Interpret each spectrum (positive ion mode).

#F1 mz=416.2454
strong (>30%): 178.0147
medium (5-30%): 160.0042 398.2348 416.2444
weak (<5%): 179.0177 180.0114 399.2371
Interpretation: C19H39NNaO5S+; most likely C19H39NO5S as [M+Na]+. No structure assigned. Class: Fatty Acyls. Eluted at 967 s.
Fragment ions: 160.0042 C3H7NNaO3S+; 398.2348 C19H37NNaO4S+ (loss of H2O); 416.2444 C19H39NNaO5S+ precursor

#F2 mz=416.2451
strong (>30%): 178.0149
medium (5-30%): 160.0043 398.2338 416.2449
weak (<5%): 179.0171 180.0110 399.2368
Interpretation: C19H39NNaO5S+; most likely C19H39NO5S as [M+Na]+. No structure assigned. Class: Fatty Acyls. Eluted at 970 s.
Fragment ions: 160.0043 C3H7NNaO3S+; 178.0149 C3H9NNaO4S+; 398.2338 C19H37NNaO4S+ (loss of H2O); 416.2449 C19H39NNaO5S+ precursor

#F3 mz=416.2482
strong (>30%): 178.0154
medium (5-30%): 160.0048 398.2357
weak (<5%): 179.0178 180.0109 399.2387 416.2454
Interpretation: C19H39NNaO5S+; most likely C19H39NO5S as [M+Na]+. No structure assigned. Class: Fatty Acyls. Eluted at 972 s.
Fragment ions: 160.0048 C3H7NNaO3S+; 178.0154 C3H9NNaO4S+; 398.2357 C19H37NNaO4S+ (loss of H2O); 416.2454 C19H39NNaO5S+ precursor

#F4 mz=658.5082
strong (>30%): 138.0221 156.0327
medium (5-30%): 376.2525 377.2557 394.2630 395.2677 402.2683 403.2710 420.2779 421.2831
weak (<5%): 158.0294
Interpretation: Unknown. Eluted at 1072 s.

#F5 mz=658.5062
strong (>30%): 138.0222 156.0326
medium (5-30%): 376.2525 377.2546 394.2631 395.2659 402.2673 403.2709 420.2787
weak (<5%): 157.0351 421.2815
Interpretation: Not annotated. Eluted at 1080 s.

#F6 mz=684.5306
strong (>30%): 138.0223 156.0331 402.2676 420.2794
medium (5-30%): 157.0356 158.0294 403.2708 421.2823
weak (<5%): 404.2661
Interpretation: Unassigned. Eluted at 1081 s.

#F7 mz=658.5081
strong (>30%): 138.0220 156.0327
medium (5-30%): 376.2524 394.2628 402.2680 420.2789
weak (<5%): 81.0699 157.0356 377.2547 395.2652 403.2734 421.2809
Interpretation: No annotation. Eluted at 1089 s.

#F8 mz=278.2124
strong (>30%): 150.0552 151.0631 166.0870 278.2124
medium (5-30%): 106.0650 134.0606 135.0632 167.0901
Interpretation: Best structure, with high confidence: 2-Ethylhexyl 4-(dimethylamino)benzoate, CCCCC(CC)COC(=O)c1ccc(N(C)C)cc1 (C17H27NO2, [M+H]+). Class: Benzene and substituted derivatives. Eluted at 1096 s.
Candidates for C17H27NO2 [M+H]+, with the chance of each: 95% 2-Ethylhexyl 4-(dimethylamino)benzoate, CCCCC(CC)COC(=O)c1ccc(N(C)C)cc1; 5% not listed
Fragment ions: 106.0650 C7H8N+; 134.0606 C8H8NO+; 150.0552 C8H8NO2+; 151.0631 C8H9NO2+•; 166.0870 C9H12NO2+ (*OC(=O)c1ccc(N(C)C)cc1); 278.2124 C17H28NO2+ precursor

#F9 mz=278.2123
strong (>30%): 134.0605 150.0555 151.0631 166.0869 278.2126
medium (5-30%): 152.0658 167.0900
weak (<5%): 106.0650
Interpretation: Best structure, with high confidence: 2-Ethylhexyl 4-(dimethylamino)benzoate, CCCCC(CC)COC(=O)c1ccc(N(C)C)cc1 (C17H27NO2, [M+H]+). Class: Benzene and substituted derivatives. Eluted at 1100 s.
Candidates for C17H27NO2 [M+H]+, with the chance of each: 95% 2-Ethylhexyl 4-(dimethylamino)benzoate, CCCCC(CC)COC(=O)c1ccc(N(C)C)cc1; 5% not listed
Fragment ions: 106.0650 C7H8N+; 134.0605 C8H8NO+; 150.0555 C8H8NO2+; 151.0631 C8H9NO2+•; 166.0869 C9H12NO2+ (*OC(=O)c1ccc(N(C)C)cc1); 278.2126 C17H28NO2+ precursor

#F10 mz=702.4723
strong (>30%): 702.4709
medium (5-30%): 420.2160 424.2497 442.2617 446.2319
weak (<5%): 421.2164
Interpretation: Not annotated. Eluted at 1109 s.

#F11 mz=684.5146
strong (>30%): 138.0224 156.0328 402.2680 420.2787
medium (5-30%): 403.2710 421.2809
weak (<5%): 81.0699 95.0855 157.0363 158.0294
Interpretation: Unassigned. Eluted at 1111 s.

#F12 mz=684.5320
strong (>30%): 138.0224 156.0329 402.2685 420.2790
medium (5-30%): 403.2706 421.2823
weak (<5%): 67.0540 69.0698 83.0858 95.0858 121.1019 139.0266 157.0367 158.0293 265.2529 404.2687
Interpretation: No annotation. Eluted at 1155 s.

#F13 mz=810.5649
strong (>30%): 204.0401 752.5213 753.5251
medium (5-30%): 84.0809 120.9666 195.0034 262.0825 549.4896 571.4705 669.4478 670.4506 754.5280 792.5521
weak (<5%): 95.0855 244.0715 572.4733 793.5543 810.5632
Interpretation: No confident match or formula. Eluted at 1168 s.

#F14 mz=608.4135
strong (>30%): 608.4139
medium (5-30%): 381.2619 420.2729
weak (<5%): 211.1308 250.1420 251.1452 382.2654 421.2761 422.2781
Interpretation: Unknown. Eluted at 1174 s.

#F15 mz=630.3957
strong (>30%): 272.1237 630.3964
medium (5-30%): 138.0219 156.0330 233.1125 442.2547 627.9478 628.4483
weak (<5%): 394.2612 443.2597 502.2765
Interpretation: Unknown. Eluted at 1175 s.

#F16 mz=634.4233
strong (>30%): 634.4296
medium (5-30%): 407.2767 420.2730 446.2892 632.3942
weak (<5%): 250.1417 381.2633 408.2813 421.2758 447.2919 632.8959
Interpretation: Unassigned. Eluted at 1209 s.

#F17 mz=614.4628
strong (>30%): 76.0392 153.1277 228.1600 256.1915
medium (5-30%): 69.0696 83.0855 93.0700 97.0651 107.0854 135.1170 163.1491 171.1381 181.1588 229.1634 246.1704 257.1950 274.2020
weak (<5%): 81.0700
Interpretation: Composition C34H64NO8+; not identified further. Class: Carboxylic acids and derivatives. Eluted at 1231 s.
Fragment ions: 69.0696 C5H9+; 76.0392 C2H6NO2+; 81.0700 C6H9+; 83.0855 C6H11+; 93.0700 C7H9+; 97.0651 C6H9O+; 107.0854 C8H11+; 135.1170 C10H15+; 153.1277 C10H17O+; 163.1491 C12H19+; 171.1381 C10H19O2+; 181.1588 C12H21O+; 228.1600 C12H22NO3+; 246.1704 C12H24NO4+; 256.1915 C14H26NO3+; 274.2020 C14H28NO4+

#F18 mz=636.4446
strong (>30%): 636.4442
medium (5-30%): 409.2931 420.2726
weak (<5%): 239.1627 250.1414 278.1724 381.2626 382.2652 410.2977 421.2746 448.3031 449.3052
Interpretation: C34H63NNaO8+; most likely C34H63NO8 as [M+Na]+. No structure assigned. Class: Carboxylic acids and derivatives. This ion alone may not settle the call. Eluted at 1231 s.
Fragment ions: 239.1627 C12H24NaO3+; 250.1414 C12H21NNaO3+; 278.1724 C14H25NNaO3+; 420.2726 C22H39NNaO5+; 448.3031 C24H43NNaO5+; 636.4442 C34H63NNaO8+ precursor

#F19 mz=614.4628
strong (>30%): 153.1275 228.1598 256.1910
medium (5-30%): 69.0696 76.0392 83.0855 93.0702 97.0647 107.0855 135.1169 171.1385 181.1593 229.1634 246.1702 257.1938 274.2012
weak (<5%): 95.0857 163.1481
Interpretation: Composition C34H64NO8+; not identified further. Class: Carboxylic acids and derivatives. Eluted at 1232 s.
Fragment ions: 69.0696 C5H9+; 76.0392 C2H6NO2+; 83.0855 C6H11+; 93.0702 C7H9+; 95.0857 C7H11+; 97.0647 C6H9O+; 107.0855 C8H11+; 135.1169 C10H15+; 153.1275 C10H17O+; 163.1481 C12H19+; 171.1385 C10H19O2+; 181.1593 C12H21O+; 228.1598 C12H22NO3+; 246.1702 C12H24NO4+; 256.1910 C14H26NO3+; 274.2012 C14H28NO4+

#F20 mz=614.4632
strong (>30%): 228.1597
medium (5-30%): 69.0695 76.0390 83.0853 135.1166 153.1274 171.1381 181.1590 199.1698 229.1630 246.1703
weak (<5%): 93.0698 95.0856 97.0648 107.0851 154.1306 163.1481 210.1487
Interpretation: Composition C34H64NO8+; not identified further. Class: Carboxylic acids and derivatives. Eluted at 1236 s.
Fragment ions: 69.0695 C5H9+; 76.0390 C2H6NO2+; 83.0853 C6H11+; 93.0698 C7H9+; 135.1166 C10H15+; 153.1274 C10H17O+; 171.1381 C10H19O2+; 181.1590 C12H21O+; 199.1698 C12H23O2+; 210.1487 C12H20NO2+; 228.1597 C12H22NO3+; 246.1703 C12H24NO4+

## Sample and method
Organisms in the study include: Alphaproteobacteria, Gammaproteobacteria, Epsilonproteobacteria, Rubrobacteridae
Instrument: maXis
Preparation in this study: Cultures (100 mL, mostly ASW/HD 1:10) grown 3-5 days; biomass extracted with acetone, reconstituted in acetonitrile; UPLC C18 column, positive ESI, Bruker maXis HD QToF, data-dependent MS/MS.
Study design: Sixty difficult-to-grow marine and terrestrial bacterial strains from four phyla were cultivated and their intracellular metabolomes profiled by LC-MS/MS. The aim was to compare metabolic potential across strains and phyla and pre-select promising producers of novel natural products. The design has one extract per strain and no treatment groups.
Sample metadata: extract: acetone extract of biomass; material: bacterial cells; method: C18 reversed phase, positive ESI, maXis QToF
Data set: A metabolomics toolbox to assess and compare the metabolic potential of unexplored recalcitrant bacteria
